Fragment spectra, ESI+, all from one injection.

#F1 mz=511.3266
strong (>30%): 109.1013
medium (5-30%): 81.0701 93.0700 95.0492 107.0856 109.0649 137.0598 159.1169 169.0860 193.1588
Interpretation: C28H47O8+; most likely C28H46O8 as [M+H]+. No structure assigned. RT 10.1 min.
Peak assignments: 81.0701 = C6H9+; 93.0700 = C7H9+; 95.0492 = C6H7O+; 107.0856 = C8H11+; 109.0649 = C7H9O+; 109.1013 = C8H13+; 137.0598 = C8H9O2+; 169.0860 = C9H13O3+; 193.1588 = C13H21O+

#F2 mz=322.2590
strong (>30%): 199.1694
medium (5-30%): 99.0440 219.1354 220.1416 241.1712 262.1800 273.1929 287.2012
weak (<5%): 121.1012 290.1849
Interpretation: Unknown. RT 10.0 min.

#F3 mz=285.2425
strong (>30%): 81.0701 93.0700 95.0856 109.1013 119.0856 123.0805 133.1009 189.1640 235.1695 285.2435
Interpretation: Ion formula C17H33O3+; adduct and structure open. RT 9.9 min.
Peak assignments: 81.0701 = C6H9+; 93.0700 = C7H9+; 95.0856 = C7H11+; 109.1013 = C8H13+; 119.0856 = C9H11+; 123.0805 = C8H11O+; 189.1640 = C14H21+; 285.2435 = C17H33O3+ precursor

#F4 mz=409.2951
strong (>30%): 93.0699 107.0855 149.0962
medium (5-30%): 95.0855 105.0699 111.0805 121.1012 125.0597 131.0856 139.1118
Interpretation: Ion formula C24H41O5+; adduct and structure open. RT 9.8 min.
Peak assignments: 93.0699 = C7H9+; 95.0855 = C7H11+; 105.0699 = C8H9+; 107.0855 = C8H11+; 111.0805 = C7H11O+; 125.0597 = C7H9O2+; 131.0856 = C10H11+; 139.1118 = C9H15O+; 149.0962 = C10H13O+

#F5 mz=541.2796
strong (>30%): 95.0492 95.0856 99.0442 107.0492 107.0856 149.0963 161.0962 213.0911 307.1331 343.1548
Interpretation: Ion formula C31H41O8+; adduct and structure open. RT 10.2 min.
Peak assignments: 95.0492 = C6H7O+; 95.0856 = C7H11+; 99.0442 = C5H7O2+; 107.0492 = C7H7O+; 107.0856 = C8H11+; 149.0963 = C10H13O+; 161.0962 = C11H13O+; 213.0911 = C14H13O2+; 307.1331 = C20H19O3+; 343.1548 = C20H23O5+

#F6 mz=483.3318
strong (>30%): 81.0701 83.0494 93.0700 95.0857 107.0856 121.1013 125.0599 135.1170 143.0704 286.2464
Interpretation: Ion formula C27H47O7+; adduct and structure open. RT 9.9 min.
Peak assignments: 81.0701 = C6H9+; 83.0494 = C5H7O+; 93.0700 = C7H9+; 95.0857 = C7H11+; 107.0856 = C8H11+; 125.0599 = C7H9O2+; 135.1170 = C10H15+; 143.0704 = C7H11O3+

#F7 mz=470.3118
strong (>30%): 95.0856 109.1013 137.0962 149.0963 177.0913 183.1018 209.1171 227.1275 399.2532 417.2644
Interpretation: C25H44NO7+; most likely C25H40O7 as [M+NH4]+. No structure assigned. RT 9.7 min.
Peak assignments: 95.0856 = C7H11+; 109.1013 = C8H13+; 137.0962 = C9H13O+; 149.0963 = C10H13O+; 177.0913 = C11H13O2+; 183.1018 = C10H15O3+; 209.1171 = C12H17O3+; 227.1275 = C12H19O4+; 399.2532 = C25H35O4+; 417.2644 = C25H37O5+

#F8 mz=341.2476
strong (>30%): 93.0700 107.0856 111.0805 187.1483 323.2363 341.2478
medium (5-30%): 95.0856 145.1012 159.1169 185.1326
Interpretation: Ion formula C23H33O2+; adduct and structure open. RT 10.3 min.
Peak assignments: 93.0700 = C7H9+; 95.0856 = C7H11+; 107.0856 = C8H11+; 111.0805 = C7H11O+; 185.1326 = C14H17+; 187.1483 = C14H19+; 323.2363 = C23H31O+; 341.2478 = C23H33O2+ precursor

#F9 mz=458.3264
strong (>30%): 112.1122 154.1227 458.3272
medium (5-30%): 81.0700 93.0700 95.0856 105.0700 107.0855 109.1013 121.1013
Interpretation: Ion formula C28H44NO4+; adduct and structure open. RT 9.9 min.
Peak assignments: 81.0700 = C6H9+; 93.0700 = C7H9+; 95.0856 = C7H11+; 105.0700 = C8H9+; 107.0855 = C8H11+; 109.1013 = C8H13+; 112.1122 = C7H14N+; 154.1227 = C9H16NO+; 458.3272 = C28H44NO4+ precursor

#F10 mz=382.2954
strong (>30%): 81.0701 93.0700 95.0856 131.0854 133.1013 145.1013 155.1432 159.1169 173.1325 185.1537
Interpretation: C22H40NO4+; most likely C22H36O4 as [M+NH4]+. No structure assigned. RT 10.3 min.
Chance of each structure for C22H36O4 [M+NH4]+: 45% Ciprostene (calcium salt), CCCCCC(O)C=CC1C(O)CC2(C)CC(=CCCCC(=O)O)CC12; 3% CCCCC(C)(C)C(O)C=CC1C(O)CC2OC(=O)CCCC=CCC21; 3% CCCCCC=CCC(O)C(O)C=CC1CC1C1CCCCCC(=O)O1; 3% CCCCCC=CCC(O)C=CC(O)C1CC1C1CCCCCC(=O)O1; 46% other
Peak assignments: 81.0701 = C6H9+; 93.0700 = C7H9+; 95.0856 = C7H11+; 131.0854 = C10H11+; 155.1432 = C10H19O+; 173.1325 = C13H17+; 185.1537 = C11H21O2+

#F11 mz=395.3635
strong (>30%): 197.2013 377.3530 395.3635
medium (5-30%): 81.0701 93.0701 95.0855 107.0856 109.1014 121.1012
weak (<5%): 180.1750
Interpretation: Ion formula probably C24H47N2O2+. RT 9.9 min.
Peak assignments: 81.0701 = C6H9+; 93.0701 = C7H9+; 95.0855 = C7H11+; 107.0856 = C8H11+; 109.1014 = C8H13+; 180.1750 = C12H22N+; 197.2013 = C12H25N2+; 377.3530 = C24H45N2O+; 395.3635 = C24H47N2O2+ precursor

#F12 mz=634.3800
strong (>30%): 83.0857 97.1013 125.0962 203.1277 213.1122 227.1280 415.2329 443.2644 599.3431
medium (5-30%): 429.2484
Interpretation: C31H56NO12+; most likely C31H52O12 as [M+NH4]+. No structure assigned. RT 10.3 min.
Peak assignments: 83.0857 = C6H11+; 97.1013 = C7H13+; 125.0962 = C8H13O+; 203.1277 = C10H19O4+; 213.1122 = C11H17O4+; 227.1280 = C12H19O4+; 415.2329 = C21H35O8+; 429.2484 = C22H37O8+; 443.2644 = C23H39O8+; 599.3431 = C31H51O11+

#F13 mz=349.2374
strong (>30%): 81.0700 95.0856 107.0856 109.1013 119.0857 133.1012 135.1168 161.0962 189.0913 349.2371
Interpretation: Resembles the [M+H]+ spectrum of a known compound (CC(=O)OCC(=CC(=O)O)CCC1=C(C)CC(=O)C2C(C)(C)CCCC12C, m/z 377.2323); the precursor differs by -CO. Formula C21H32O4, [M+H]+. The formula is firmer than the structure. RT 10.3 min.
Peak assignments: 81.0700 = C6H9+; 95.0856 = C7H11+; 107.0856 = C8H11+; 109.1013 = C8H13+; 119.0857 = C9H11+; 135.1168 = C10H15+; 161.0962 = C11H13O+; 189.0913 = C12H13O2+; 349.2371 = C21H33O4+ precursor

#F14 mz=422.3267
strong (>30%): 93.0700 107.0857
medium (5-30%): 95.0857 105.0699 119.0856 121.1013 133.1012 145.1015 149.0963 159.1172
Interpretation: Ion formula C25H44NO4+; adduct and structure open. Likely class: Prenol lipids. RT 10.0 min.
Peak assignments: 93.0700 = C7H9+; 95.0857 = C7H11+; 105.0699 = C8H9+; 107.0857 = C8H11+; 119.0856 = C9H11+; 149.0963 = C10H13O+

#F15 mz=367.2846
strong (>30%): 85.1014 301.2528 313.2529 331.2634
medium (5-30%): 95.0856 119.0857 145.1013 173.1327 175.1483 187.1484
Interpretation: Ion formula C22H39O4+; adduct and structure open. RT 10.1 min.
Peak assignments: 85.1014 = C6H13+; 95.0856 = C7H11+; 119.0857 = C9H11+; 173.1327 = C13H17+; 175.1483 = C13H19+; 187.1484 = C14H19+; 301.2528 = C21H33O+; 313.2529 = C22H33O+; 331.2634 = C22H35O2+

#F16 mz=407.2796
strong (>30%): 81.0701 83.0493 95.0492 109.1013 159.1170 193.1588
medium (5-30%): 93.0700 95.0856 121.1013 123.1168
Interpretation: Ion formula C24H39O5+; adduct and structure open. RT 10.1 min.
Peak assignments: 81.0701 = C6H9+; 83.0493 = C5H7O+; 93.0700 = C7H9+; 95.0492 = C6H7O+; 95.0856 = C7H11+; 109.1013 = C8H13+; 123.1168 = C9H15+; 193.1588 = C13H21O+

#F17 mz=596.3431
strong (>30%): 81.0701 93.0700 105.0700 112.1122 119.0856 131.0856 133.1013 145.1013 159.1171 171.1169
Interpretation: Ion formula C31H50NO10+; adduct and structure open. RT 10.2 min.
Peak assignments: 81.0701 = C6H9+; 93.0700 = C7H9+; 105.0700 = C8H9+; 119.0856 = C9H11+; 131.0856 = C10H11+; 171.1169 = C13H15+

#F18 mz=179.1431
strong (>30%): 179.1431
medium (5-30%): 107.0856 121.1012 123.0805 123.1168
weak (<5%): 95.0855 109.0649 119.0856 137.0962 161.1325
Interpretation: Ion formula C12H19O+; adduct and structure open. May be an in-source fragment. RT 9.9 min.
Peak assignments: 95.0855 = C7H11+; 107.0856 = C8H11+; 109.0649 = C7H9O+; 119.0856 = C9H11+; 123.0805 = C8H11O+; 123.1168 = C9H15+; 137.0962 = C9H13O+; 161.1325 = C12H17+; 179.1431 = C12H19O+ precursor

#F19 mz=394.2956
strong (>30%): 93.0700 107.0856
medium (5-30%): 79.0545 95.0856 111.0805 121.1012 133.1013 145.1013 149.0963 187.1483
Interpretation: Ion formula C23H40NO4+; adduct and structure open. RT 10.0 min.
Peak assignments: 79.0545 = C6H7+; 93.0700 = C7H9+; 95.0856 = C7H11+; 107.0856 = C8H11+; 111.0805 = C7H11O+; 149.0963 = C10H13O+; 187.1483 = C14H19+

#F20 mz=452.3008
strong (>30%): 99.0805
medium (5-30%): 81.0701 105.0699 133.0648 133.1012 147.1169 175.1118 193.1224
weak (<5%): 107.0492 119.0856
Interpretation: C25H42NO6+; most likely C25H38O6 as [M+NH4]+. No structure assigned. RT 10.2 min.
Peak assignments: 81.0701 = C6H9+; 99.0805 = C6H11O+; 105.0699 = C8H9+; 107.0492 = C7H7O+; 119.0856 = C9H11+; 133.0648 = C9H9O+; 147.1169 = C11H15+; 175.1118 = C12H15O+; 193.1224 = C12H17O2+

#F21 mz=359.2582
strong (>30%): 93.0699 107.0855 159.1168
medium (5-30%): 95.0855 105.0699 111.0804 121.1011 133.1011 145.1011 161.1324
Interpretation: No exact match. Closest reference: Bufalin, CC12CCC(O)CC1CCC1C2CCC2(C)C(c3ccc(=O)oc3)CCC12O ([M+H]+ 387.2530), shifted by -27.9949 (-CO). Formula C23H34O3, [M+H]+. Treat the relationship as a lead only. RT 10.3 min.
Peak assignments: 93.0699 = C7H9+; 95.0855 = C7H11+; 105.0699 = C8H9+; 107.0855 = C8H11+; 161.1324 = C12H17+

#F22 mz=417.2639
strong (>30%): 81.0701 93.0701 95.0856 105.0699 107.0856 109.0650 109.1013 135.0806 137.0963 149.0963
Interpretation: Unassigned. RT 10.0 min.

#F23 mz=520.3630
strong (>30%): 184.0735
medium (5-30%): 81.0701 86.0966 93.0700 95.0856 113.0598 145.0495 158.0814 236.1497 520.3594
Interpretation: Formula only (level 4): ion C30H50NO6+; adduct uncertain. RT 9.8 min.
Peak assignments: 81.0701 = C6H9+; 86.0966 = C5H12N+; 93.0700 = C7H9+; 95.0856 = C7H11+; 113.0598 = C6H9O2+; 145.0495 = C6H9O4+; 158.0814 = C7H12NO3+; 184.0735 = C9H12O4+•; 236.1497 = C10H22NO5+; 520.3594 = C30H50NO6+ precursor

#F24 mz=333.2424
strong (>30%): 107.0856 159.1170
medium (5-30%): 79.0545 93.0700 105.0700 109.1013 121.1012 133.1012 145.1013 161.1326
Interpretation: C21H33O3+; most likely C21H32O3 as [M+H]+. No structure assigned. RT 10.2 min.
Chance of each structure for C21H32O3 [M+H]+: 30% 5beta-dihydrodeoxycorticosterone, CC12CCC(=O)CC1CCC1C2CCC2(C)C(C(=O)CO)CCC12; 5% oxymetholone, CC12CC(=CO)C(=O)CC1CCC1C2CCC2(C)C1CCC2(C)O; 5% Alfaxalone, CC(=O)C1CCC2C3CCC4CC(O)CCC4(C)C3C(=O)CC12C; 5% CC(=O)C12OC1CC1C3CCC4CC(O)CCC4(C)C3CCC12C; 5% CC12CC3OC3CC1CCC1C2CCC2(C)C(C(=O)CO)CCC12; 50% other
Peak assignments: 79.0545 = C6H7+; 93.0700 = C7H9+; 105.0700 = C8H9+; 107.0856 = C8H11+; 109.1013 = C8H13+; 161.1326 = C12H17+

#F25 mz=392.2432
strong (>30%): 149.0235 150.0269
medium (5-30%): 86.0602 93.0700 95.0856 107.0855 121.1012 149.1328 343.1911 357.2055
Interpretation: C22H34NO5+; most likely C22H30O5 as [M+NH4]+. No structure assigned. RT 9.7 min.
Peak assignments: 93.0700 = C7H9+; 95.0856 = C7H11+; 107.0855 = C8H11+; 149.0235 = C8H5O3+; 149.1328 = C11H17+; 343.1911 = C21H27O4+; 357.2055 = C22H29O4+

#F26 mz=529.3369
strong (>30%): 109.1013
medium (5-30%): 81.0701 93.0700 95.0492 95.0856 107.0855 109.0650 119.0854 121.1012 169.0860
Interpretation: Ion formula C28H49O9+; adduct and structure open. Another ion of the same compound would help confirm this. RT 10.1 min.
Peak assignments: 81.0701 = C6H9+; 93.0700 = C7H9+; 95.0492 = C6H7O+; 95.0856 = C7H11+; 107.0855 = C8H11+; 109.0650 = C7H9O+; 109.1013 = C8H13+; 119.0854 = C9H11+; 169.0860 = C9H13O3+

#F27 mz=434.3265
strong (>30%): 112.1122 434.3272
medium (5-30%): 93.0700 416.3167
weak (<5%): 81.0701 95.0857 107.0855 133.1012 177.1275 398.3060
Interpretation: Ion formula C26H44NO4+; adduct and structure open. Likely class: Steroids and steroid derivatives. RT 9.9 min.
Peak assignments: 93.0700 = C7H9+; 112.1122 = C7H14N+; 416.3167 = C26H42NO3+; 434.3272 = C26H44NO4+ precursor

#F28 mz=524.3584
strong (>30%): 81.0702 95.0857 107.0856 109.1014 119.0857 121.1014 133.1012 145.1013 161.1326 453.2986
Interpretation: C29H50NO7+; most likely C29H46O7 as [M+NH4]+. No structure assigned. RT 10.1 min.
Peak assignments: 81.0702 = C6H9+; 95.0857 = C7H11+; 107.0856 = C8H11+; 109.1014 = C8H13+; 119.0857 = C9H11+; 161.1326 = C12H17+

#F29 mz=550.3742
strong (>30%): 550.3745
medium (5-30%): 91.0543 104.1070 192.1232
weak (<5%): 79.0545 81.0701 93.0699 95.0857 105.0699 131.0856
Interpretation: Ion formula probably C31H52NO7+. RT 9.7 min.
Peak assignments: 79.0545 = C6H7+; 81.0701 = C6H9+; 91.0543 = C7H7+; 93.0699 = C7H9+; 95.0857 = C7H11+; 104.1070 = C5H14NO+; 105.0699 = C8H9+; 131.0856 = C10H11+; 192.1232 = C8H18NO4+; 550.3745 = C31H52NO7+ precursor

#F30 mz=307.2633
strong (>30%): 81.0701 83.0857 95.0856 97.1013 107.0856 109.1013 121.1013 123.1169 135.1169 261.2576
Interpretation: C20H35O2+; most likely C20H34O2 as [M+H]+. No structure assigned. RT 10.2 min.
Peak assignments: 81.0701 = C6H9+; 83.0857 = C6H11+; 95.0856 = C7H11+; 97.1013 = C7H13+; 107.0856 = C8H11+; 109.1013 = C8H13+; 123.1169 = C9H15+; 135.1169 = C10H15+; 261.2576 = C19H33+

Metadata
Source given for the study: Ocean Environmental Samples
Acquired on: Q Exactive
Method: Q Exactive LC-MS
Dataset: 220420 PlumesBlooms EnvMetabOrbi
Keywords: Ocean
